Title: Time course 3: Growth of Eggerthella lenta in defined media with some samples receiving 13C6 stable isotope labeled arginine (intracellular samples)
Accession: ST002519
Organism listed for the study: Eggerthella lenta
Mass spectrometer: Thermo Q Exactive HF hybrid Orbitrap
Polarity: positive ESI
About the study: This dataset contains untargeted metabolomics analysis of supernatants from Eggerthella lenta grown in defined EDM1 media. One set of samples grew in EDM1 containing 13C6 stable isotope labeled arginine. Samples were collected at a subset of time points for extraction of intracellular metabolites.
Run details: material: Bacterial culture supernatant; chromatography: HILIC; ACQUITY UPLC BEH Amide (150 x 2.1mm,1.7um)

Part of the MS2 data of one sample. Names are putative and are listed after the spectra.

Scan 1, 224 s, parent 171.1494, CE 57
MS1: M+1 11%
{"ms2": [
  {"mz": 55.0545, "intensity": 32, "annotation": "C4H7+"},
  {"mz": 71.0493, "intensity": 4, "annotation": "C4H7O+"},
  {"mz": 72.0446, "intensity": 100, "annotation": "C3H6NO+"},
  {"mz": 83.0856, "intensity": 25, "annotation": "C6H11+"},
  {"mz": 88.9079, "intensity": 4},
  {"mz": 89.0711, "intensity": 67, "annotation": "C3H9N2O+"},
  {"mz": 171.1494, "intensity": 84, "annotation": "precursor"}
]}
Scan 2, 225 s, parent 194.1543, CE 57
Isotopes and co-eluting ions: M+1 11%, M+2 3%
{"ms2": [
  {"mz": 55.0181, "intensity": 1, "annotation": "C3H3O+"},
  {"mz": 55.0545, "intensity": 1, "annotation": "C4H7+"},
  {"mz": 56.0497, "intensity": 1, "annotation": "C3H6N+"},
  {"mz": 65.0387, "intensity": 1, "annotation": "C5H5+"},
  {"mz": 67.0544, "intensity": 4, "annotation": "C5H7+"},
  {"mz": 69.0700, "intensity": 1, "annotation": "C5H9+"},
  {"mz": 70.0653, "intensity": 3, "annotation": "C4H8N+"},
  {"mz": 79.0543, "intensity": 2, "annotation": "C6H7+"},
  {"mz": 81.0700, "intensity": 3, "annotation": "C6H9+"},
  {"mz": 84.0446, "intensity": 2, "annotation": "C4H6NO+"},
  {"mz": 84.0810, "intensity": 2, "annotation": "C5H10N+"},
  {"mz": 91.0542, "intensity": 2, "annotation": "C7H7+"},
  {"mz": 93.0697, "intensity": 2, "annotation": "C7H9+"},
  {"mz": 95.0494, "intensity": 1, "annotation": "C6H7O+"},
  {"mz": 95.0857, "intensity": 1, "annotation": "C7H11+"},
  {"mz": 96.0808, "intensity": 1, "annotation": "C6H10N+"},
  {"mz": 98.0601, "intensity": 2, "annotation": "C5H8NO+"},
  {"mz": 110.0966, "intensity": 1, "annotation": "C7H12N+"},
  {"mz": 176.1439, "intensity": 1, "annotation": "C12H18N+"},
  {"mz": 194.1542, "intensity": 100, "annotation": "precursor"}
]}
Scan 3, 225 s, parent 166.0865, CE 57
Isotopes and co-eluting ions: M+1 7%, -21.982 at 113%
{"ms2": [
  {"mz": 91.0543, "intensity": 5, "annotation": "C7H7+ benzyl/tropylium"},
  {"mz": 103.0544, "intensity": 29, "annotation": "C8H7+"},
  {"mz": 120.0810, "intensity": 100, "annotation": "C8H10N+ phenylalanine immonium"},
  {"mz": 124.0872, "intensity": 21}
]}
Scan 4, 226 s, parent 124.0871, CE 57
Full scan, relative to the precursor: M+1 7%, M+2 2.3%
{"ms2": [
  {"mz": 77.0132, "intensity": 1},
  {"mz": 83.0605, "intensity": 21, "annotation": "C4H7N2+"},
  {"mz": 84.0444, "intensity": 2},
  {"mz": 107.0601, "intensity": 2, "annotation": "C6H7N2+"},
  {"mz": 124.0871, "intensity": 100, "annotation": "precursor"}
]}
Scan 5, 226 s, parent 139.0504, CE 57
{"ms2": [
  {"mz": 57.9350, "intensity": 42},
  {"mz": 66.0337, "intensity": 13, "annotation": "C4H4N+"},
  {"mz": 69.9080, "intensity": 8},
  {"mz": 70.9419, "intensity": 19},
  {"mz": 83.0604, "intensity": 24, "annotation": "C4H7N2+"},
  {"mz": 93.0450, "intensity": 43, "annotation": "C5H5N2+"},
  {"mz": 95.0605, "intensity": 11, "annotation": "C5H7N2+"},
  {"mz": 109.0765, "intensity": 10},
  {"mz": 111.9684, "intensity": 12},
  {"mz": 116.9720, "intensity": 46},
  {"mz": 121.0397, "intensity": 100, "annotation": "C6H5N2O+"},
  {"mz": 123.0914, "intensity": 21},
  {"mz": 124.0994, "intensity": 11},
  {"mz": 139.0500, "intensity": 40, "annotation": "precursor"}
]}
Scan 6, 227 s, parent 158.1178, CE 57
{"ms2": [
  {"mz": 50.0155, "intensity": 5},
  {"mz": 51.0233, "intensity": 14, "annotation": "C4H3+"},
  {"mz": 53.0389, "intensity": 72, "annotation": "C4H5+"},
  {"mz": 56.0498, "intensity": 5, "annotation": "C3H6N+"},
  {"mz": 77.0387, "intensity": 17, "annotation": "C6H5+"},
  {"mz": 81.0336, "intensity": 7, "annotation": "C5H5O+"},
  {"mz": 95.0493, "intensity": 100, "annotation": "C6H7O+"},
  {"mz": 105.0449, "intensity": 38},
  {"mz": 112.1123, "intensity": 10, "annotation": "C7H14N+"},
  {"mz": 141.0007, "intensity": 50}
]}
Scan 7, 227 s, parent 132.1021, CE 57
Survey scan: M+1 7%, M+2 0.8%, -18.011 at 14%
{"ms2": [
  {"mz": 69.0701, "intensity": 7, "annotation": "C5H9+"},
  {"mz": 86.0965, "intensity": 100, "annotation": "C5H12N+"},
  {"mz": 90.9033, "intensity": 20}
]}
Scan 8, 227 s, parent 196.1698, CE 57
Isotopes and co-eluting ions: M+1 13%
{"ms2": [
  {"mz": 53.0388, "intensity": 1, "annotation": "C4H5+"},
  {"mz": 55.0181, "intensity": 1, "annotation": "C3H3O+"},
  {"mz": 55.0545, "intensity": 6, "annotation": "C4H7+"},
  {"mz": 56.0498, "intensity": 1, "annotation": "C3H6N+"},
  {"mz": 67.0544, "intensity": 5, "annotation": "C5H7+"},
  {"mz": 69.0700, "intensity": 2, "annotation": "C5H9+"},
  {"mz": 70.0650, "intensity": 1, "annotation": "C4H8N+"},
  {"mz": 79.0545, "intensity": 2, "annotation": "C6H7+"},
  {"mz": 81.0700, "intensity": 5, "annotation": "C6H9+"},
  {"mz": 83.0855, "intensity": 1, "annotation": "C6H11+"},
  {"mz": 84.0445, "intensity": 4, "annotation": "C4H6NO+"},
  {"mz": 84.0808, "intensity": 1, "annotation": "C5H10N+"},
  {"mz": 91.0544, "intensity": 1, "annotation": "C7H7+"},
  {"mz": 93.0699, "intensity": 1, "annotation": "C7H9+"},
  {"mz": 95.0856, "intensity": 5, "annotation": "C7H11+"},
  {"mz": 97.0649, "intensity": 1, "annotation": "C6H9O+"},
  {"mz": 105.0702, "intensity": 1, "annotation": "C8H9+"},
  {"mz": 107.0855, "intensity": 1, "annotation": "C8H11+"},
  {"mz": 119.0855, "intensity": 1, "annotation": "C9H11+"},
  {"mz": 149.1329, "intensity": 1, "annotation": "C11H17+"},
  {"mz": 178.1595, "intensity": 1, "annotation": "C12H20N+"},
  {"mz": 196.1698, "intensity": 100, "annotation": "precursor"}
]}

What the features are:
1 (171.1494): C9H19N2O+; most likely C9H18N2O as [M+H]+. No structure assigned.
Possible structures for C9H18N2O [M+H]+ (probability): 3-Cyclohexyl-1,1-dimethylurea, CN(C)C(=O)NC1CCCCC1 (0.36); other (0.64)
2 (194.1543): C12H20NO+; most likely C12H19NO as [M+H]+. No structure assigned.
Possible structures for C12H19NO [M+H]+ (probability): 1-azatricyclo[7.3.1.05,13]tridecan-2-one, O=C1CCC2CCCC3CCCN1C32 (0.15); 4-methyl-9-azatricyclo[7.3.0.03,5]dodecan-8-one, CC1C2CCC(=O)N3CCCC3CC12 (0.06); C=CCC1CCCC(=O)N2CCCC12 (0.05); other (0.74)
3 (166.0865): C9H11NO2, seen as [M+H]+; assigned to Phenylalanine, NC(Cc1ccccc1)C(=O)O. Class: Carboxylic acids and derivatives.
Possible structures for C9H11NO2 [M+H]+ (probability): Phenylalanine, NC(Cc1ccccc1)C(=O)O (0.96); other (0.04)
4 (124.0871): The ion is C6H10N3+.
5 (139.0504): C6H7N2O2+; most likely C6H6N2O2 as [M+H]+. No structure assigned.
Possible structures for C6H6N2O2 [M+H]+ (probability): Urocanic acid, O=C(O)C=Cc1cnc[nH]1 (0.39); 2-aminonicotinic acid, Nc1ncccc1C(=O)O (0.05); 4-aminonicotinic acid, Nc1ccncc1C(=O)O (0.04); other (0.52)
6 (158.1178): The ion is C8H16NO2+.
7 (132.1021): C6H14NO2+; most likely C6H13NO2 as [M+H]+. No structure assigned. Class: Carboxylic acids and derivatives.
Possible structures for C6H13NO2 [M+H]+ (probability): Norleucine, CCCCC(N)C(=O)O (0.30); Leucine, CC(C)CC(N)C(=O)O (0.11); Isoleucine, CCC(C)C(N)C(=O)O (0.03); other (0.56)
8 (196.1698): C12H22NO+; most likely C12H21NO as [M+H]+. No structure assigned.
Possible structures for C12H21NO [M+H]+ (probability): 5-[(E)-oct-1-enyl]pyrrolidin-2-one, CCCCCCC=CC1CCC(=O)N1 (0.16); other (0.84)
